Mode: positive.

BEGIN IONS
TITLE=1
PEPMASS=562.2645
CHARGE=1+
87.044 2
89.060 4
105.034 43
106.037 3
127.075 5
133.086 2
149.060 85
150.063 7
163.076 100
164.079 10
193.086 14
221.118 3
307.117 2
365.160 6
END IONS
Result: Assigned ions: 365.160 C19H25O7+, 193.086 C11H13O3+, 163.076 C10H11O2+, 149.060 C9H9O2+, 127.075 C7H11O2+, 105.034 C7H5O+. Likely formula C29H36O10 ([M+NH4]+, ion C29H40NO10+). Likely class: Benzene and substituted derivatives. Estimated probability 0.90. Retention time: 262 s.

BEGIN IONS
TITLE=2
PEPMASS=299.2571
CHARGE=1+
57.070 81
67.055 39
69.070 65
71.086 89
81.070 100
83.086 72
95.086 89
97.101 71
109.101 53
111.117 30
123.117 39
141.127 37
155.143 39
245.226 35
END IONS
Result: Fragments: 97.101 C7H13+, 95.086 C7H11+, 83.086 C6H11+, 81.070 C6H9+, 71.086 C5H11+, 57.070 C4H9+. Likely formula C18H34O3 ([M+H]+, ion C18H35O3+). Likely class: Fatty Acyls. Estimated probability 0.84. Retention time: 233 s.
Chance of each structure for C18H34O3 [M+H]+: 9-Oxooctadecanoic acid, CCCCCCCCCC(=O)CCCCCCCC(=O)O 0.46 | 10-Oxooctadecanoic acid, CCCCCCCCC(=O)CCCCCCCCC(=O)O 0.05 | FA 18:1+1O, CCCCCCCCC1OC1CCCCCCCC(=O)O 0.04 | other 0.45

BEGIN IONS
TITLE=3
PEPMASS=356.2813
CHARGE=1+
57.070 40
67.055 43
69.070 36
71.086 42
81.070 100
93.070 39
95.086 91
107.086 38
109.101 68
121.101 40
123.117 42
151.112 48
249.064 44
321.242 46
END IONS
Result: Peaks explained: 109.101 C8H13+, 95.086 C7H11+, 81.070 C6H9+. The ion is C20H38NO4+. Estimated probability 0.93. Retention time: 238 s.

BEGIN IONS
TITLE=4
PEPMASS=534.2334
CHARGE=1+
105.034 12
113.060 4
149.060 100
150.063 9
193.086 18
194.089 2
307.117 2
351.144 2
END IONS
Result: Assigned ions: 193.086 C11H13O3+, 149.060 C9H9O2+, 113.060 C6H9O2+, 105.034 C7H5O+. Likely formula C27H32O10 ([M+NH4]+, ion C27H36NO10+). Likely class: Benzene and substituted derivatives. Estimated probability 0.97. Retention time: 242 s.
Chance of each structure for C27H32O10 [M+NH4]+: O=C(CCCC(=O)OCCOCCOC(=O)c1ccccc1)OCCOCCOC(=O)c1ccccc1 (in silico) 0.20 | other 0.80

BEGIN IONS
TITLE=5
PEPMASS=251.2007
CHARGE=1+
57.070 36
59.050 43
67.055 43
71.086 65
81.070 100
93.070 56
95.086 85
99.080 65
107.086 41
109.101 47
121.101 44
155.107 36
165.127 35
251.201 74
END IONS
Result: Fragments: 95.086 C7H11+, 81.070 C6H9+. The ion is C16H27O2+. Estimated probability 1.00. Retention time: 238 s.

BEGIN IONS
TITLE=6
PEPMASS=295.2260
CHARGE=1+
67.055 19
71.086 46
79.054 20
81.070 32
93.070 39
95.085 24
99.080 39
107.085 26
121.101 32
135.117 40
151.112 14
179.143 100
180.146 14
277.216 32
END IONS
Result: Fragments: 179.143 C12H19O+, 135.117 C10H15+, 99.080 C6H11O+, 93.070 C7H9+, 81.070 C6H9+, 71.086 C5H11+. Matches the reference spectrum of FA 18:3;O: C18H30O3, ion [M+H]+. Retention time: 251 s.

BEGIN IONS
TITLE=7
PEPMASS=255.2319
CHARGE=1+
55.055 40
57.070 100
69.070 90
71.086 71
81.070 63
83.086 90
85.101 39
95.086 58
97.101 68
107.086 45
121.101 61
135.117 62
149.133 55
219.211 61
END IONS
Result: Fragments: 83.086 C6H11+, 57.070 C4H9+. The ion is C16H31O2+. Estimated probability 1.00. Retention time: 239 s.

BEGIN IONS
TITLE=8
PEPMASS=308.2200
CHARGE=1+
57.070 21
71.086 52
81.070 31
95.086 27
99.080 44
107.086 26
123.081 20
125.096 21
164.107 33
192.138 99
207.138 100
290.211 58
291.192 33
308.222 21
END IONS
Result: Fragments: 290.211 C18H28NO2+, 207.138 C13H19O2+, 192.138 C12H18NO+, 71.086 C5H11+. The ion is C18H30NO3+. Estimated probability 0.99. Retention time: 238 s.

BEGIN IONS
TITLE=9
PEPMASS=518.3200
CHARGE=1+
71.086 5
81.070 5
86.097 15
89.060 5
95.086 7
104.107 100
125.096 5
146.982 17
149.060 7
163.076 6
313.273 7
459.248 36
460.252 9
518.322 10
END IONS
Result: Tentative: LPC 16:0 (C24H50NO7P, [M+Na]+). Compound class: lysophosphatidylcholine. Retention time: 243 s.

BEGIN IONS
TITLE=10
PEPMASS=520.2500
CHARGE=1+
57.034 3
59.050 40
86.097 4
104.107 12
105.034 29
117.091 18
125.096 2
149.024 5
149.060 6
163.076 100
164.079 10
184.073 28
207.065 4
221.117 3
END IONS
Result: Assigned ions: 163.076 C10H11O2+, 117.091 C6H13O2+, 105.034 C7H5O+, 59.050 C3H7O+. Likely formula C27H34O9 ([M+NH4]+, ion C27H38NO9+). Estimated probability 0.94. Retention time: 236 s.

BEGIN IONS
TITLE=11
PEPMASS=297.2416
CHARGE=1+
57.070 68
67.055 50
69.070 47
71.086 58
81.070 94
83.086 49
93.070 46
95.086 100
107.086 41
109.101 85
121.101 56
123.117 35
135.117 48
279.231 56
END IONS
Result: Peaks explained: 95.086 C7H11+, 81.070 C6H9+. The ion is C18H33O3+. Estimated probability 1.00. Retention time: 237 s.

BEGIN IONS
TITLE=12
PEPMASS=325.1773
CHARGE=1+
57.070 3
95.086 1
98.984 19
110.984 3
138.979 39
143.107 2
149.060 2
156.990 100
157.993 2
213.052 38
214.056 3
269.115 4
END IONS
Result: Fragment formulas: 213.052 C6H14O6P+, 156.990 C2H6O6P+, 138.979 C2H4O5P+. Likely formula C14H29O6P ([M+H]+, ion C14H30O6P+). Likely class: Organic phosphonic acids and derivatives. Estimated probability 0.90. Retention time: 245 s.

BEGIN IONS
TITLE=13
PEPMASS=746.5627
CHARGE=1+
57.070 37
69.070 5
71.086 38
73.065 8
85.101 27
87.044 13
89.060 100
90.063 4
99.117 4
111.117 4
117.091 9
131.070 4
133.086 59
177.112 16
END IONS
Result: Assigned ions: 133.086 C6H13O3+, 89.060 C4H9O2+. Likely formula C37H76O13 ([M+NH4]+, ion C37H80NO13+). Likely class: Organooxygen compounds. Estimated probability 0.98. Retention time: 269 s.
Chance of each structure for C37H76O13 [M+NH4]+: CCCCCCCCCCCCCOCCOCCOCCOCCOCCOCCOCCOCCOCCOCCOCCOCCO 0.30 | CC(C)CCCCCCCCCCOCCOCCOCCOCCOCCOCCOCCOCCOCCOCCOCCOCCO 0.06 | other 0.64

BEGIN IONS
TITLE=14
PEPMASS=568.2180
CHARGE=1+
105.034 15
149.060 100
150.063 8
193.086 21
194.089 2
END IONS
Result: Fragment formulas: 193.086 C11H13O3+, 149.060 C9H9O2+, 105.034 C7H5O+. Likely formula C30H30O10 ([M+NH4]+, ion C30H34NO10+). Estimated probability 0.99. Retention time: 249 s.
Chance of each structure for C30H30O10 [M+NH4]+: O=C(OCCOCCOC(=O)c1ccccc1C(=O)OCCOCCOC(=O)c1ccccc1)c1ccccc1 (in silico) 0.19 | other 0.81

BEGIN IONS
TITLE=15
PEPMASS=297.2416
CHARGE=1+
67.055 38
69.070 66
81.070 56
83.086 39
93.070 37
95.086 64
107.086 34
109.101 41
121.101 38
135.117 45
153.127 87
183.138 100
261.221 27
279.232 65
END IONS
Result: Assigned ions: 183.138 C11H19O2+, 153.127 C10H17O+, 69.070 C5H9+. The ion is C18H33O3+. Likely class: Fatty Acyls. Estimated probability 1.00. Retention time: 265 s.

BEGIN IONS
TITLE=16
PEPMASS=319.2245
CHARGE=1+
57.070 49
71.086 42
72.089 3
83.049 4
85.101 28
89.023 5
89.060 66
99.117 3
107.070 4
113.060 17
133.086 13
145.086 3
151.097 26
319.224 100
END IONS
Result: The ion is C18H32NaO3+. This ion alone may not settle the call. Estimated probability 0.92. Retention time: 267 s.

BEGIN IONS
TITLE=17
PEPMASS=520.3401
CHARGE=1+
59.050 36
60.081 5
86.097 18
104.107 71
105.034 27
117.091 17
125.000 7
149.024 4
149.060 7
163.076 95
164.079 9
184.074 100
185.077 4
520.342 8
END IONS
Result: Peaks explained: 184.074 C5H15NO4P+, 163.076 C10H11O2+, 104.107 C5H14NO+. Fragments are those of a lysophosphatidylcholine. Mass fits LPC 18:2, C26H50NO7P, as [M+H]+. Retention time: 235 s.

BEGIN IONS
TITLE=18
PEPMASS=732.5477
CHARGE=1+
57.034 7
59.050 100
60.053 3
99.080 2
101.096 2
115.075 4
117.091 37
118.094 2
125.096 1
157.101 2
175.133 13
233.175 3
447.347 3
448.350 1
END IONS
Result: PPG (12), CC(O)COC(C)COC(C)COC(C)COC(C)COC(C)COC(C)COC(C)COC(C)COC(C)COC(C)COC(C)CO; C36H74O13, [M+NH4]+. No standard was run. Estimated probability 0.95. Retention time: 233 s.
Chance of each structure for C36H74O13 [M+NH4]+: PPG (12), CC(O)COC(C)COC(C)COC(C)COC(C)COC(C)COC(C)COC(C)COC(C)COC(C)COC(C)COC(C)CO 0.95 | other 0.05

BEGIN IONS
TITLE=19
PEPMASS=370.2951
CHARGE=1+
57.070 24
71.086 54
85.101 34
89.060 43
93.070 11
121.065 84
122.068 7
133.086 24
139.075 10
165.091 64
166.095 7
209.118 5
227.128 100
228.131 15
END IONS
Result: Fragment formulas: 227.128 C12H19O4+, 121.065 C8H9O+. Likely formula C21H36O4 ([M+NH4]+, ion C21H40NO4+). Likely class: Phenol ethers. Estimated probability 0.96. Retention time: 269 s.
Chance of each structure for C21H36O4 [M+NH4]+: CCCCCCC(C)(C)c1ccc(OCCOCCOCCO)cc1 0.29 | other 0.71

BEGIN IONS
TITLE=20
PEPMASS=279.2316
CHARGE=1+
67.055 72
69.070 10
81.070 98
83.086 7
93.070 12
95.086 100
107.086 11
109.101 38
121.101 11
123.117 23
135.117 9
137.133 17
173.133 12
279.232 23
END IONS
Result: Fragments: 95.086 C7H11+, 81.070 C6H9+, 67.055 C5H7+. The ion is C18H31O2+. Likely class: Fatty Acyls. Estimated probability 1.00. Retention time: 245 s.

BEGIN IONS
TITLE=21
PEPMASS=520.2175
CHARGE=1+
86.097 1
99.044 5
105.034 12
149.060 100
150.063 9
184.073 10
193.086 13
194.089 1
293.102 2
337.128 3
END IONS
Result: Fragments: 193.086 C11H13O3+, 149.060 C9H9O2+, 105.034 C7H5O+, 99.044 C5H7O2+. Likely formula C26H30O10 ([M+NH4]+, ion C26H34NO10+). Likely class: Benzene and substituted derivatives. Estimated probability 0.97. Retention time: 232 s.
Chance of each structure for C26H30O10 [M+NH4]+: O=C(CCC(=O)OCCOCCOC(=O)c1ccccc1)OCCOCCOC(=O)c1ccccc1 (in silico) 0.23 | other 0.77

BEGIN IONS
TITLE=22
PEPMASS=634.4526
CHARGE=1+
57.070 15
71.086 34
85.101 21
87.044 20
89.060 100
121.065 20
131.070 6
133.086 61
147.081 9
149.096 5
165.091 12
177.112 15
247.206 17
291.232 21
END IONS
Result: Fragments: 133.086 C6H13O3+, 89.060 C4H9O2+, 71.086 C5H11+. Neutral formula C33H60O10 ([M+NH4]+); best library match Nonoxynol-9, SMILES CCCCCCCCCc1ccc(OCCOCCOCCOCCOCCOCCOCCOCCOCCO)cc1. Compound class: Benzenoids > Phenol ethers. Retention time: 266 s.

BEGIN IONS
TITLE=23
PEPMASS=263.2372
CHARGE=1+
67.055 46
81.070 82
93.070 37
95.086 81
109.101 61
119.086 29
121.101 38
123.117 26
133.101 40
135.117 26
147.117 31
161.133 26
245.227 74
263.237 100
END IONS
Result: Assigned ions: 95.086 C7H11+, 81.070 C6H9+. The ion is C18H31O+. Likely class: Fatty Acyls. Estimated probability 1.00. Retention time: 233 s.

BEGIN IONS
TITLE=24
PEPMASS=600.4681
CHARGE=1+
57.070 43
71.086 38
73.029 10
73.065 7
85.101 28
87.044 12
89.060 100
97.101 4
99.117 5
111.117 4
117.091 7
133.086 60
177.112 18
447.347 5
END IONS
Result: Peaks explained: 133.086 C6H13O3+, 89.060 C4H9O2+. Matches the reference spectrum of Polidocanol. Formula C30H62O10, ion [M+NH4]+, structure CCCCCCCCCCCCOCCOCCOCCOCCOCCOCCOCCOCCOCCO. Chain, branch and double-bond positions are not determined. Class: Organic oxygen compounds / Organooxygen compounds. Retention time: 263 s.

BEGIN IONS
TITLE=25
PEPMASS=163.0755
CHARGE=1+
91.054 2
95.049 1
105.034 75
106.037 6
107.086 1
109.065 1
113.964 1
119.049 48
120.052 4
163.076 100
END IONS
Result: Fragment formulas: 119.049 C8H7O+, 105.034 C7H5O+. The ion is C10H11O2+. Possibly formed in the source. Estimated probability 1.00. Retention time: 241 s.

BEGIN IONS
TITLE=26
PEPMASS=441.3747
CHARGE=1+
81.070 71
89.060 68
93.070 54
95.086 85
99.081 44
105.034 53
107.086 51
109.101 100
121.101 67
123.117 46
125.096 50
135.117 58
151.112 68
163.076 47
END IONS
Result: Main product ions: 109.101 C8H13+, 95.086 C7H11+. The ion is C30H49O2+. Estimated probability 0.99. Retention time: 247 s.

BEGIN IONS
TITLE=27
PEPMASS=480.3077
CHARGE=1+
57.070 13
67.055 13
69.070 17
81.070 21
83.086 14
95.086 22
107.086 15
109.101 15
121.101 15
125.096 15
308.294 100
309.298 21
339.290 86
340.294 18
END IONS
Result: Fragments: 339.290 C21H39O3+, 308.294 C20H38NO+. Lipid: LPE 18:1 (C23H46NO7P, [M+H]+). Retention time: 244 s.

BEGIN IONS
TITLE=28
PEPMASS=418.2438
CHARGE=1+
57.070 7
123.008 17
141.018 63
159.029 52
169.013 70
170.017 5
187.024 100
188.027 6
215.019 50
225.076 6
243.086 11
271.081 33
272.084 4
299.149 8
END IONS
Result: Peaks explained: 187.024 C7H7O6+, 169.013 C7H5O5+. Likely formula C20H32O8 ([M+NH4]+, ion C20H36NO8+). Likely class: Carboxylic acids and derivatives. Estimated probability 0.98. Retention time: 261 s.

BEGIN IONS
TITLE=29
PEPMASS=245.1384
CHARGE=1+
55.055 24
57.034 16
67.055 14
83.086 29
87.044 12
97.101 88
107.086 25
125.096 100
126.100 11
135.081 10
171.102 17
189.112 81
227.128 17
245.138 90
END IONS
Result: Assigned ions: 189.112 C9H17O4+, 125.096 C8H13O+, 97.101 C7H13+, 83.086 C6H11+. The ion is C12H21O5+. Possibly formed in the source. Estimated probability 1.00. Retention time: 230 s.

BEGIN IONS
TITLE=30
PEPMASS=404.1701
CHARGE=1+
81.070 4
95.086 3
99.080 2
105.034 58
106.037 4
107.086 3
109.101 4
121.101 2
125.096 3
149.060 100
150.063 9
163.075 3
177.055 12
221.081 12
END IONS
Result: Assigned ions: 221.081 C12H13O4+, 177.055 C10H9O3+, 149.060 C9H9O2+, 105.034 C7H5O+. Likely formula C21H22O7 ([M+NH4]+, ion C21H26NO7+). Estimated probability 0.94. Retention time: 240 s.
Chance of each structure for C21H22O7 [M+NH4]+: O=C(OCCOCCOCCOC(=O)c1ccccc1)C(=O)c1ccccc1 0.44 | CC(OC(=O)c1ccccc1)C(=O)OCCOCCOC(=O)c1ccccc1 (in silico) 0.08 | other 0.48

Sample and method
Source: Homo sapiens
Mass spectrometer: Q Exactive
Study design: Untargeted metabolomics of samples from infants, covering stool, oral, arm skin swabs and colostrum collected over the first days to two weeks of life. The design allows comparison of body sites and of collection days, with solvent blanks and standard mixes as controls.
Extract: ethanol-water (9:1)
Material: oral cavity swab
Method: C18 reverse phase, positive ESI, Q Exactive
Time: day 2
Accession: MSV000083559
